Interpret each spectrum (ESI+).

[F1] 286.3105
41.0384/17 (C3H5+)|43.0534/100 (C3H7+)|55.0538/4 (C4H7+)|57.0698/61 (C4H9+)
69.0689/6 (C5H9+)|71.0864/9 (C5H11+)|129.0064/4|198.9134/10
Annotation?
Ion formula C18H40NO+; adduct and structure open. It comes off at 4.5 min.

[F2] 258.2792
41.0386/3|43.0541/35 (C3H7+)|57.0696/100 (C4H9+)|69.0696/6 (C5H9+)
71.0855/33 (C5H11+)|85.1004/26 (C6H13+)|113.9627/3|125.0952/4
258.2793/8 (C16H36NO+ (precursor))
Annotation?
Ion formula C16H36NO+; adduct and structure open. It comes off at 4.6 min.

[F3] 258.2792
41.0381/75 (C3H5+)|43.0532/100 (C3H7+)|56.9417/14|57.0693/68 (C4H9+)
102.9628/22|121.9913/9
What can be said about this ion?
Ion formula C16H36NO+; adduct and structure open. It comes off at 4.5 min.

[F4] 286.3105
41.0381/30 (C3H5+)|43.0535/100 (C3H7+)|55.0547/6 (C4H7+)|57.0697/61 (C4H9+)
84.9569/5|85.1006/19 (C6H13+)|180.9030/4
What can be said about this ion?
Ion formula C18H40NO+; adduct and structure open. It comes off at 4.4 min.

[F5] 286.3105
41.0385/12 (C3H5+)|43.0259/5|43.0534/68 (C3H7+)|55.0550/12 (C4H7+)
57.0215/5|57.0697/100 (C4H9+)|71.0851/56 (C5H11+)|85.1007/33 (C6H13+)
190.0440/4|202.1825/3|204.8940/4|218.0201/5
244.9206/3|269.2579/3|286.3103/28 (C18H40NO+ (precursor))
What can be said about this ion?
Ion formula C18H40NO+; adduct and structure open. It comes off at 4.6 min.

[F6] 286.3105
41.0384/32 (C3H5+)|43.0169/10 (C2H3O+)|43.0536/64 (C3H7+)|57.0699/100 (C4H9+)
71.0853/7 (C5H11+)|117.0719/4|162.9081/7
Best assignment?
Ion formula C18H40NO+; adduct and structure open. It comes off at 4.5 min.

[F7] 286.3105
41.0385/24 (C3H5+)|43.0536/100 (C3H7+)|44.0569/4|55.0518/7
57.0697/93 (C4H9+)|71.0862/6 (C5H11+)|84.9598/4|86.0944/3
What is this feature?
Ion formula C18H40NO+; adduct and structure open. It comes off at 4.6 min.

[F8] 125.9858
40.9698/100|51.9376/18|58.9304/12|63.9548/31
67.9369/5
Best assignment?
No annotation. It comes off at 4.5 min.

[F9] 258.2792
41.0376/4 (C3H5+)|43.0168/5 (C2H3O+)|43.0536/38 (C3H7+)|44.0496/7 (C2H6N+)
44.0567/10|57.0696/100 (C4H9+)|69.0696/7 (C5H9+)|71.0856/76 (C5H11+)
85.1007/17 (C6H13+)|125.1339/3|156.1729/4|176.9622/12
198.9401/9|240.2698/9 (C16H34N+)|258.2795/11 (C16H36NO+ (precursor))
Identity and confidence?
Ion formula C16H36NO+; adduct and structure open. It comes off at 4.5 min.

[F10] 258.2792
41.0385/22 (C3H5+)|43.0537/73 (C3H7+)|57.0697/100 (C4H9+)|93.0172/10
147.0412/8
What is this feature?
Ion formula C16H36NO+; adduct and structure open. It comes off at 4.5 min.

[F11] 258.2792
43.0539/48 (C3H7+)|57.0696/100 (C4H9+)|60.0446/4|69.0696/5 (C5H9+)
71.0851/36 (C5H11+)|84.9598/9|85.1006/15 (C6H13+)|99.1166/9 (C7H15+)
157.0997/6
Which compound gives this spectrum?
Ion formula C16H36NO+; adduct and structure open. It comes off at 4.5 min.

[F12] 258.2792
43.0539/6 (C3H7+)|57.0699/15 (C4H9+)|69.0715/1|71.0849/15 (C5H11+)
85.1003/6 (C6H13+)|186.0926/3|199.9978/2|240.1951/2
258.2798/100 (C16H36NO+ (precursor))
Best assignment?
Ion formula C16H36NO+; adduct and structure open. It comes off at 4.5 min.

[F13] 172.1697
40.9124/6|41.0382/100 (C3H5+)|42.0336/62 (C2H4N+)|43.0174/90 (C2H3O+)
43.0534/71 (C3H7+)|46.9874/47|55.9343/62|56.9418/21
57.0695/44 (C4H9+)|60.0442/24 (C2H6NO+)|62.9822/62|68.9435/4
72.9368/11|90.9786/15|100.9320/21
Best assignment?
Likely formula C10H21NO ([M+H]+, ion C10H22NO+). It comes off at 4.5 min.
Structure candidates for C10H21NO [M+H]+, most likely first: N-octylacetamide, CCCCCCCCNC(C)=O 0.20; N-(6-methylheptyl)acetamide, CC(=O)NCCCCCC(C)C 0.10; not listed 0.70

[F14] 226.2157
40.9688/27|43.0535/100 (C3H7+)|56.0483/35 (C3H6N+)|57.0696/29 (C4H9+)
82.0644/77 (C5H8N+)|84.9598/35|96.0800/88 (C6H10N+)|97.9910/11
99.9484/26
Which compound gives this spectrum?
Ion formula C14H28NO+; adduct and structure open. It comes off at 4.5 min.
Structure candidates for C14H27NO [M+H]+, most likely first: Koreenceine C, CCCCCCCC(O)CC1=NCCCC1 0.20; 4-tert-butyl-N-[(2-methylpropan-2-yl)oxy]cyclohexan-1-imine, CC(C)(C)ON=C1CCC(C(C)(C)C)CC1 0.04; not listed 0.76

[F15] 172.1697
41.0382/14 (C3H5+)|42.0334/5 (C2H4N+)|43.0170/36 (C2H3O+)|43.0535/83 (C3H7+)
46.9852/3|55.9342/24|57.0693/43 (C4H9+)|60.0443/100 (C2H6NO+)
71.0857/23 (C5H11+)|88.0134/30|90.9027/3|90.9752/6
96.9613/18|97.9714/4|101.9414/3|114.9717/4
132.0031/6|172.1712/5 (C10H22NO+ (precursor))
What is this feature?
Likely formula C10H21NO ([M+H]+, ion C10H22NO+). It comes off at 4.5 min.
Structure candidates for C10H21NO [M+H]+, most likely first: N-octylacetamide, CCCCCCCCNC(C)=O 0.33; N-(6-methylheptyl)acetamide, CC(=O)NCCCCCC(C)C 0.04; not listed 0.63

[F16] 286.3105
41.0386/24 (C3H5+)|43.0536/89 (C3H7+)|53.0391/7 (C4H5+)|57.0697/100 (C4H9+)
71.0862/11 (C5H11+)|91.0544/12|97.0262/8|180.9196/6
198.9129/7
Annotation?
Ion formula C18H40NO+; adduct and structure open. It comes off at 4.5 min.

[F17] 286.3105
41.0386/12 (C3H5+)|43.0534/57 (C3H7+)|44.0475/5|57.0696/100 (C4H9+)
69.0694/8 (C5H9+)|71.0858/49 (C5H11+)|83.0874/6|85.1009/34 (C6H13+)
133.1009/3|153.9690/5|204.9937/3|286.3123/15 (C18H40NO+ (precursor))
Annotation?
Ion formula C18H40NO+; adduct and structure open. It comes off at 4.5 min.

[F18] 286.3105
43.0536/24 (C3H7+)|55.0539/3|57.0697/100 (C4H9+)|69.0695/4 (C5H9+)
71.0856/73 (C5H11+)|85.1003/20 (C6H13+)|133.0136/4|268.2951/3
286.3116/20 (C18H40NO+ (precursor))
Annotation?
Ion formula C18H40NO+; adduct and structure open. It comes off at 4.5 min.

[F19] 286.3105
43.0536/24 (C3H7+)|57.0697/100 (C4H9+)|71.0851/44 (C5H11+)|85.1003/20 (C6H13+)
97.0655/3|240.1465/4|286.3111/17 (C18H40NO+ (precursor))
Which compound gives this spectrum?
Ion formula C18H40NO+; adduct and structure open. It comes off at 4.5 min.

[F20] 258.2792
41.0386/5 (C3H5+)|43.0537/38 (C3H7+)|55.0538/4|57.0696/100 (C4H9+)
69.0697/7 (C5H9+)|71.0851/51 (C5H11+)|83.0844/5 (C6H11+)|85.1003/46 (C6H13+)
128.9672/5|132.9698/9|258.2797/8 (C16H36NO+ (precursor))
Best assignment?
Ion formula C16H36NO+; adduct and structure open. It comes off at 4.5 min.

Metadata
Sample origin: Phaeobacter piscinae
Mass spectrometer: 6540 Q-TOF LC/MS
Genome: PRJNA266107
Genotype: tdaB deletion mutant
Strain: S26
Time: 72 h
Dataset: Phaeobacter and mutant time series 17 and 72 hours
Accession: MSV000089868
